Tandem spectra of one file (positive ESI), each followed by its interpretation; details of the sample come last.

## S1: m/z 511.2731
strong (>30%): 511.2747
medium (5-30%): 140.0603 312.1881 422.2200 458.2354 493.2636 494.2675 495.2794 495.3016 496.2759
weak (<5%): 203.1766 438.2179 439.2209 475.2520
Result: Level 4: C33H35FN2O2 | [M+H]+. RT 98 s.
Peaks: 203.1766 C10H23N2O2+; 438.2179 C30H29FNO+ (C3H7NO lost); 439.2209 C29H28FN2O+ (C4H8O lost); 475.2520 C33H32FN2+ (2 H2O lost); 493.2636 C33H34FN2O+ (H2O lost); 511.2747 C33H36FN2O2+ precursor

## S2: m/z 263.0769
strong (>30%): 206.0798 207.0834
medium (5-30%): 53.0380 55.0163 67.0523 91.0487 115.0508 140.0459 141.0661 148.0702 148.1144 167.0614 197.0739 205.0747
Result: Not annotated. RT 111 s.

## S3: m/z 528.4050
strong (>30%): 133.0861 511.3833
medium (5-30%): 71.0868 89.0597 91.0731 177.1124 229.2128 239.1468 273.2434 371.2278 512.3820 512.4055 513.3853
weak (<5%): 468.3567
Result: The ion is C26H58NO9+. (p = 1.00). RT 141 s.
Peaks: 71.0868 C5H11+; 89.0597 C4H9O2+; 133.0861 C6H13O3+; 177.1124 C8H17O4+; 239.1468 C10H23O6+; 273.2434 C16H33O3+; 371.2278 C16H35O9+; 511.3833 C26H55O9+ (NH3 lost); 512.3820 C25H54NO9+ (CH4 lost)

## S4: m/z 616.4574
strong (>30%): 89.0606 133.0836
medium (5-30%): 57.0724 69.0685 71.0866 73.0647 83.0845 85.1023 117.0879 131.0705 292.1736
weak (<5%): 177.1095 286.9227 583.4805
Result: Ion C30H66NO11+, likely [M+NH4]+ of C30H62O11; structure open. Class: Organooxygen compounds. (p = 0.96). RT 141 s.
Possible structures for C30H62O11 [M+NH4]+ (probability): 46% CCCCCCCCCCOCCOCCOCCOCCOCCOCCOCCOCCOCCOCCO; 54% other
Peaks: 69.0685 C5H9+; 71.0866 C5H11+; 73.0647 C4H9O+; 83.0845 C6H11+; 85.1023 C6H13+; 89.0606 C4H9O2+; 131.0705 C6H11O3+; 292.1736 C13H26NO6+

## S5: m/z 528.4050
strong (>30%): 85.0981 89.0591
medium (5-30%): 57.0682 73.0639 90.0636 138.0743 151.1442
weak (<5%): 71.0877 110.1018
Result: Ion C26H58NO9+, likely [M+NH4]+ of C26H54O9; structure open. Class: Organooxygen compounds. (p = 0.94). RT 142 s.
Possible structures for C26H54O9 [M+NH4]+ (probability): 51% CCCCCCCCCCOCCOCCOCCOCCOCCOCCOCCOCCO; 49% other
Peaks: 57.0682 C4H9+; 73.0639 C4H9O+; 89.0591 C4H9O2+

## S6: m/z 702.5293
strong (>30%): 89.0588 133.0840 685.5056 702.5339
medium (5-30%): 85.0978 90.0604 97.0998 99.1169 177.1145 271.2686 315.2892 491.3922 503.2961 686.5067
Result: The ion is C35H76NO12+. (p = 0.98). RT 159 s.
Peaks: 89.0588 C4H9O2+; 97.0998 C7H13+; 99.1169 C7H15+; 133.0840 C6H13O3+; 315.2892 C19H39O3+; 685.5056 C35H73O12+ (NH3 lost); 702.5339 C35H76NO12+ precursor

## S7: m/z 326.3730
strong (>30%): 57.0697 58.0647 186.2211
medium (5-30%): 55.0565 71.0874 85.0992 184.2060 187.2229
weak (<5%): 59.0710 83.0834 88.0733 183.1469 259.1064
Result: Didecyl-dimethylammonium, CCCCCCCCCC[N+](C)(C)CCCCCCCCCC or a close isomer (C22H48N, [M]+). Class: Organonitrogen compounds. (p = 0.96). RT 191 s.
Possible structures for C22H48N [M]+ (probability): 96% Didecyl-dimethylammonium, CCCCCCCCCC[N+](C)(C)CCCCCCCCCC; 4% other
Peaks: 57.0697 C4H9+; 58.0647 C3H8N+; 184.2060 C12H26N+; 186.2211 C12H28N+

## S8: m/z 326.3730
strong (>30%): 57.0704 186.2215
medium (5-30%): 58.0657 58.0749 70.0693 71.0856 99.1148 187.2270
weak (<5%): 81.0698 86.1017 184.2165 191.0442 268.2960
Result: Didecyl-dimethylammonium, CCCCCCCCCC[N+](C)(C)CCCCCCCCCC or a close isomer (C22H48N, [M]+). Class: Organonitrogen compounds. (p = 0.91). RT 196 s.
Possible structures for C22H48N [M]+ (probability): 91% Didecyl-dimethylammonium, CCCCCCCCCC[N+](C)(C)CCCCCCCCCC; 9% other
Peaks: 57.0704 C4H9+; 58.0657 C3H8N+; 71.0856 C5H11+; 186.2215 C12H28N+

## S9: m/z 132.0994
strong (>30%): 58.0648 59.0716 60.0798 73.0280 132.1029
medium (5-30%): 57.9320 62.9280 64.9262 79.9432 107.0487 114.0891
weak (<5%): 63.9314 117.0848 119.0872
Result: Ion C6H14NO2+, likely [M+H]+ of C6H13NO2; structure open. (p = 0.91). RT 243 s.
Possible structures for C6H13NO2 [M+H]+ (probability): 11% Alanine betaine, CC(C(=O)[O-])[N+](C)(C)C; 89% other
Peaks: 58.0648 C3H8N+ (C3H6O2 lost); 60.0798 C3H10N+ (C3H4O2 lost); 73.0280 C3H5O2+ (C3H9N lost); 132.1029 C6H14NO2+ precursor

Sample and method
Sample origin: Antarctic bacteria
Acquired on: Agilent QTOF
Study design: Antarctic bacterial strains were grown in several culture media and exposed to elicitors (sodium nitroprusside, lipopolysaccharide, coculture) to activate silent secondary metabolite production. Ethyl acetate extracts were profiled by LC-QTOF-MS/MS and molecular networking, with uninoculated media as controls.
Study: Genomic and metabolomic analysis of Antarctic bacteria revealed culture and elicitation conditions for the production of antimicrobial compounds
Keywords: Metabolome, Antarctic, Bacteria
